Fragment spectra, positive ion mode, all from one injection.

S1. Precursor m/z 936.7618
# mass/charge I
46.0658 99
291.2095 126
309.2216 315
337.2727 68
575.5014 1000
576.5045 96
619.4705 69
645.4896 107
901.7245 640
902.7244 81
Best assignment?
Unassigned.

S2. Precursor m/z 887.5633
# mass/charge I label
269.2274 40
287.2368 32
341.3048 236 C21H41O3+
565.3121 31
577.5189 39
597.4814 31
627.5336 1000 C41H71O4+
628.5369 145
853.7279 56
887.5512 47
Identity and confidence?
C47H84O13P+; most likely C47H83O13P as [M+H]+. No structure assigned. Likely class: Glycerophospholipids.

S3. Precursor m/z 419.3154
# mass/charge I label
43.0547 171 C3H7+
46.0644 24
57.0700 501 C4H9+
71.0856 1000 C5H11+
74.0960 29
85.1011 467 C6H13+
127.1451 24
149.0232 797 C8H5O3+
281.8182 23
368.7957 27
Which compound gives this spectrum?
C26H42O4, seen as [M+H]+. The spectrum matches Bis(3,5,5-trimethylhexyl) phthalate, CC(CCOC(=O)c1ccccc1C(=O)OCCC(C)CC(C)(C)C)CC(C)(C)C (MSI level 2). The isomer Maxacalcitol (C=C1C(=CC=C2CCCC3(C)C2CCC3C(C)OCCC(C)(C)O)CC(O)CC1O) fits about as well. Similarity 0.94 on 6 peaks.

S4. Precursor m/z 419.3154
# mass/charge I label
41.0382 28
43.0544 166 C3H7+
57.0698 485 C4H9+
65.0371 28
71.0859 1000 C5H11+
85.1009 472 C6H13+
149.0229 903 C8H5O3+
167.0337 74 C8H7O4+
175.1457 35
266.8048 30
What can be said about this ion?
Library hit: Bis(3,5,5-trimethylhexyl) phthalate; C26H42O4; [M+H]+; C(CC(C)CC(C)(C)C)OC(=O)c1ccccc1C(=O)OCCC(C)CC(C)(C)C. Could also be Maxacalcitol (C=C1C(=CC=C2CCCC3(C)C2CCC3C(C)OCCC(C)(C)O)CC(O)CC1O). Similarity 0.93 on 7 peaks.

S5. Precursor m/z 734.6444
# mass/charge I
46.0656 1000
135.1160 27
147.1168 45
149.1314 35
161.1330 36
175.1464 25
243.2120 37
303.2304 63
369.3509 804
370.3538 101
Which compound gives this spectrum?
No confident match or formula.

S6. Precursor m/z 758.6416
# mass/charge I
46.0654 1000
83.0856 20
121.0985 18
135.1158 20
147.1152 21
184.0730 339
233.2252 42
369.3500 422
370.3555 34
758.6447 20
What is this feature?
Not annotated.

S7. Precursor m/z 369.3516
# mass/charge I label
81.0698 356 C6H9+
83.0854 237 C6H11+
95.0855 402 C7H11+
109.1010 448 C8H13+
135.1165 471 C10H15+
147.1165 607 C11H15+
149.1317 289 C11H17+
161.1324 625 C12H17+
175.1477 247 C13H19+ loss of C14H26
369.3510 1000 precursor
What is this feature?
Composition C27H45+; not identified further. Likely class: Steroids and steroid derivatives.

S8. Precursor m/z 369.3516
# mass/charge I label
81.0698 487 C6H9+
83.0857 335 C6H11+
95.0855 505 C7H11+
109.1009 470 C8H13+
135.1167 566 C10H15+
147.1166 800 C11H15+
149.1323 278 C11H17+
161.1322 696 C12H17+
175.1479 295 C13H19+ loss of C14H26
369.3515 1000 precursor
What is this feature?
Composition C27H45+; not identified further. Likely class: Steroids and steroid derivatives.

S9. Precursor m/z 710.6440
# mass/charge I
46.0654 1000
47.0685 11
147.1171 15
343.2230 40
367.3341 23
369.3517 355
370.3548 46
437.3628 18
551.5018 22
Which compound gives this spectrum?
Unassigned.

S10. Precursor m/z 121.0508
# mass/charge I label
42.0346 9
43.0291 41
52.0179 29 C3H2N+ loss of C2H3N3
55.0547 9
67.0293 198 C3H3N2+ loss of C2H2N2
77.0379 12
79.0530 12
93.0707 11
94.0401 571 C4H4N3+ loss of HCN
121.0504 1000 precursor
What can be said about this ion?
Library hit: Purine; C5H4N4; [M+H]+; c1ncc2nc[nH]c2n1. Compound class: Organoheterocyclic compounds / Imidazopyrimidines. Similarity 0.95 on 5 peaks.

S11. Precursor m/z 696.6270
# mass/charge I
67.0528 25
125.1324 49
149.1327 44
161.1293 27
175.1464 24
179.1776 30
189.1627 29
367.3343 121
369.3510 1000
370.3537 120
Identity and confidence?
No confident match or formula.

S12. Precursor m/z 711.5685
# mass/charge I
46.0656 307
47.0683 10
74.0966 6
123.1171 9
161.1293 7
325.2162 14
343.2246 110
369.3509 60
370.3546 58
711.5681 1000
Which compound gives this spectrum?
Unknown.

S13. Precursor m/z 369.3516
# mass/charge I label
81.0698 412 C6H9+
83.0856 314 C6H11+
95.0854 428 C7H11+
109.1012 443 C8H13+
135.1168 455 C10H15+
147.1168 703 C11H15+
149.1325 270 C11H17+
161.1326 625 C12H17+
175.1481 248 C13H19+ loss of C14H26
369.3518 1000 precursor
What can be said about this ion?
Composition C27H45+; not identified further. Likely class: Steroids and steroid derivatives.

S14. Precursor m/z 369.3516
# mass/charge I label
81.0701 357 C6H9+
83.0856 257 C6H11+
95.0855 431 C7H11+
109.1007 418 C8H13+
123.1162 294 C9H15+
135.1169 429 C10H15+
147.1166 655 C11H15+
161.1327 642 C12H17+
175.1487 243 C13H19+ loss of C14H26
369.3510 1000 precursor
Which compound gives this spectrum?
Composition C27H45+; not identified further. Likely class: Steroids and steroid derivatives.

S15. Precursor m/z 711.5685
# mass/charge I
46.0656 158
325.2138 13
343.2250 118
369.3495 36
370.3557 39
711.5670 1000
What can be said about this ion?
Not annotated.

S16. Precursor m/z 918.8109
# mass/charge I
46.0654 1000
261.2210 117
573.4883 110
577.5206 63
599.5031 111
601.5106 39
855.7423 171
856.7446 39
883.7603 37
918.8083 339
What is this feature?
No confident match or formula.

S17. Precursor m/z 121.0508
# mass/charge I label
40.0189 10 C2H2N+ loss of C3H3N3
43.0298 36
52.0186 46 C3H2N+ loss of C2H3N3
67.0293 192 C3H3N2+ loss of C2H2N2
77.0384 13
92.9002 9
93.0321 9
94.0400 594 C4H4N3+ loss of HCN
104.0241 11
121.0505 1000 precursor
Best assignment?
Level 2: Purine | C5H4N4 | [M+H]+ | c1ncc2nc[nH]c2n1. (Imidazopyrimidines). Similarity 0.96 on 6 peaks.

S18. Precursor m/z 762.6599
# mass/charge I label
463.3768 821 C29H51O4+
465.3940 1000 C29H53O4+
466.3949 176
489.3938 196 C31H53O4+
491.4118 118
517.4219 160
547.4720 110 C35H63O4+
575.5020 164 C37H67O4+ loss of C10H21NO2
601.5168 420 C39H69O4+ loss of C8H19NO2
762.6566 141 precursor
Annotation?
triacylglycerol; TG 44:3; C47H84O6; [M+NH4]+.

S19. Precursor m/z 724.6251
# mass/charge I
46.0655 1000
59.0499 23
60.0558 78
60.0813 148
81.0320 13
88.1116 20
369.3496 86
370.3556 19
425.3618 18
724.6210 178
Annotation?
No confident match or formula.

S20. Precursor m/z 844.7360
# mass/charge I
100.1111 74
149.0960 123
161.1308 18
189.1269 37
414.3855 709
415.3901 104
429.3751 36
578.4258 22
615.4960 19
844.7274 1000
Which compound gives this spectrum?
Not annotated.

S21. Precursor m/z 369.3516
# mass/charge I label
81.0700 421 C6H9+
95.0856 516 C7H11+
109.1012 396 C8H13+
123.1166 274 C9H15+
135.1167 385 C10H15+
147.1164 730 C11H15+
149.1323 266 C11H17+
161.1323 663 C12H17+
175.1479 280 C13H19+ loss of C14H26
369.3513 1000 precursor
Which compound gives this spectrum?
Composition C27H45+; not identified further. Likely class: Steroids and steroid derivatives.

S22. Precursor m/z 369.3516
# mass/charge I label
81.0699 372 C6H9+
83.0854 334 C6H11+
95.0853 426 C7H11+
97.1010 233 C7H13+
109.1010 420 C8H13+
135.1167 465 C10H15+
147.1166 638 C11H15+
149.1318 278 C11H17+
161.1322 723 C12H17+
369.3506 1000 precursor
What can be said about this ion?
Composition C27H45+; not identified further. Likely class: Steroids and steroid derivatives.

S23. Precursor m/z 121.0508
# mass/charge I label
40.0187 12 C2H2N+ loss of C3H3N3
43.0294 36
52.0184 60 C3H2N+ loss of C2H3N3
67.0294 164 C3H3N2+ loss of C2H2N2
79.0528 10
91.0559 9
94.0399 606 C4H4N3+ loss of HCN
121.0509 1000 precursor
Annotation?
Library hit: Purine; C5H4N4; [M+H]+; c1ncc2nc[nH]c2n1. (Organoheterocyclic compounds / Imidazopyrimidines). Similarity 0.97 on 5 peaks.

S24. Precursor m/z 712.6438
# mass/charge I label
57.0702 37
71.0863 39
183.1731 71
211.2050 34
439.3766 442 C27H51O4+
440.3821 47
467.4086 872 C29H55O4+
468.4118 107
495.4402 1000 C31H59O4+
496.4424 129
Annotation?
Lipid: TG 40:0 (C43H82O6, [M+NH4]+). Only the total of carbons and double bonds is known.

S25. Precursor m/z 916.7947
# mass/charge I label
46.0656 120
243.2102 122 C18H27+
261.2209 417 C18H29O+
339.2903 65
599.5011 515 C39H67O4+
600.5070 83
601.5176 83 C39H69O4+
603.5341 235 C39H71O4+
881.7562 1000 C57H101O6+ loss of H2O + NH3
882.7620 158
What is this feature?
Composition C57H106NO7+; not identified further. Likely class: Glycerolipids.

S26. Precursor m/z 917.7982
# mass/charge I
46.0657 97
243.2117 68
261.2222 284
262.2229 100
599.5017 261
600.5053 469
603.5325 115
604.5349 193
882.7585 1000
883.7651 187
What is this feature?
No annotation.

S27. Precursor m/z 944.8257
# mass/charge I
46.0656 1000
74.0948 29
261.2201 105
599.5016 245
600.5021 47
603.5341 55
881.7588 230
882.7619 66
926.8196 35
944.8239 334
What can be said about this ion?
Not annotated.

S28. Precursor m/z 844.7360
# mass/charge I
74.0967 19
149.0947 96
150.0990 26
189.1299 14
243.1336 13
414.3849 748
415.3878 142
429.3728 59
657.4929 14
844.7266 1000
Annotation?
Unknown.

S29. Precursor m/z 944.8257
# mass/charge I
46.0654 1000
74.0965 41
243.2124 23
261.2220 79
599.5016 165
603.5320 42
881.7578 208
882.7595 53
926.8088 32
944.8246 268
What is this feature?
Unassigned.

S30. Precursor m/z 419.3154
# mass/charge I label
41.0395 38
43.0547 146 C3H7+
57.0703 743 C4H9+
71.0856 1000 C5H11+
85.1009 674 C6H13+
149.0227 836 C8H5O3+
166.7927 34
281.8180 26
309.8941 23
368.7939 27
Identity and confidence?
[M+H]+, C26H42O4, CC(CCOC(=O)c1ccccc1C(=O)OCCC(C)CC(C)(C)C)CC(C)(C)C, Bis(3,5,5-trimethylhexyl) phthalate [level 2] Isomers are not excluded. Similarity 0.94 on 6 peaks.

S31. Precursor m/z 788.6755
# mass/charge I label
184.0737 45
263.2360 53 C18H31O+
489.3943 114 C31H53O4+
491.4100 1000 C31H55O4+
492.4107 133
599.5023 369 C39H67O4+ loss of C10H23NO2
600.5017 40
601.5230 46
771.6483 129 C49H87O6+ loss of NH3
788.6752 105 precursor
Best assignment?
triacylglycerol; TG 46:4; C49H86O6; [M+NH4]+.

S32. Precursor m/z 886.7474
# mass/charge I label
277.2148 588
575.5026 555 C37H67O4+
589.4822 457 C37H65O5+
590.4834 96
613.4827 1000 C39H65O5+
614.4872 101
615.4940 86
627.5317 408
869.7203 343 C55H97O7+ loss of NH3
870.7220 91
What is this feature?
Best ion formula, uncertain: C55H100NO7+.

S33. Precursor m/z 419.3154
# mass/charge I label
43.0544 180 C3H7+
57.0701 554 C4H9+
58.0741 27
71.0856 1000 C5H11+
72.0898 28
85.1009 488 C6H13+
149.0228 821 C8H5O3+
150.0270 29
311.8512 21
368.7987 49
Which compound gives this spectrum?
Bis(3,5,5-trimethylhexyl) phthalate, C26H42O4, [M+H]+, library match (level 2). SMILES CC(CCOC(=O)c1ccccc1C(=O)OCCC(C)CC(C)(C)C)CC(C)(C)C Stereochemistry is not determined. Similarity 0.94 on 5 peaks.

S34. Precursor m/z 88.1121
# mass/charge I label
41.0390 427 C3H5+ loss of C2H9N
43.0184 35
43.0547 740 C3H7+ loss of C2H7N
44.0496 200 C2H6N+ loss of C3H8
46.0655 1000 C2H8N+ loss of C3H6
55.9345 86
58.0649 34
59.9302 45
60.0807 216 C3H10N+ loss of C2H4
88.1123 144 precursor
What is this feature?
Best ion formula, uncertain: C5H14N+. Likely class: Organonitrogen compounds.

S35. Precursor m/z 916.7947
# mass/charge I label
243.2117 81
261.2216 267 C18H29O+
599.5015 505 C39H67O4+
600.5023 111
601.5149 81
603.5323 282 C39H71O4+
863.7424 89
881.7557 1000 C57H101O6+ loss of H2O + NH3
882.7592 228
916.7850 74 precursor
What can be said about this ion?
Composition C57H106NO7+; not identified further. Likely class: Glycerolipids.

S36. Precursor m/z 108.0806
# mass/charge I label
41.0389 213 C3H5+ loss of C4H5N
42.0331 12 C2H4N+ loss of C5H6
55.0538 20
65.0387 228 C5H5+ loss of C2H5N
66.0453 48
67.0544 309 C5H7+ loss of C2H3N
80.0503 63 C5H6N+ loss of C2H4
81.0558 27
92.0500 104 C6H6N+ loss of CH4
108.0806 1000 precursor
Best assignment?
[M+H]+ of C7H9N. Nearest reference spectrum 2,6-Dimethylpyridine, Cc1cccc(C)n1; the fit is partial, so an isomer is as likely. (Organoheterocyclic compounds / Pyridines and derivatives). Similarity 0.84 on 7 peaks.

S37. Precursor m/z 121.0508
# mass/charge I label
43.0297 36
52.0184 31 C3H2N+ loss of C2H3N3
65.0384 13
67.0295 166 C3H3N2+ loss of C2H2N2
77.0125 8 C4HN2+ loss of CH4N2
94.0401 648 C4H4N3+ loss of HCN
104.0235 8
121.0508 1000 precursor
Best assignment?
C5H4N4, seen as [M+H]+. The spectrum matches Purine, n1cncc2nc[nH]c12 (MSI level 2). Class: Imidazopyrimidines. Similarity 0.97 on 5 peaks.

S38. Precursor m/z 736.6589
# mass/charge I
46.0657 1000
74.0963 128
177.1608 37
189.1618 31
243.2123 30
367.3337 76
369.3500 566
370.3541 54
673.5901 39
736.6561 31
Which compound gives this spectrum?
Not annotated.

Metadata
Species: Homo sapiens
MS platform: 6545 Q-TOF LC/MS
Dose: 05 uL injection
Title: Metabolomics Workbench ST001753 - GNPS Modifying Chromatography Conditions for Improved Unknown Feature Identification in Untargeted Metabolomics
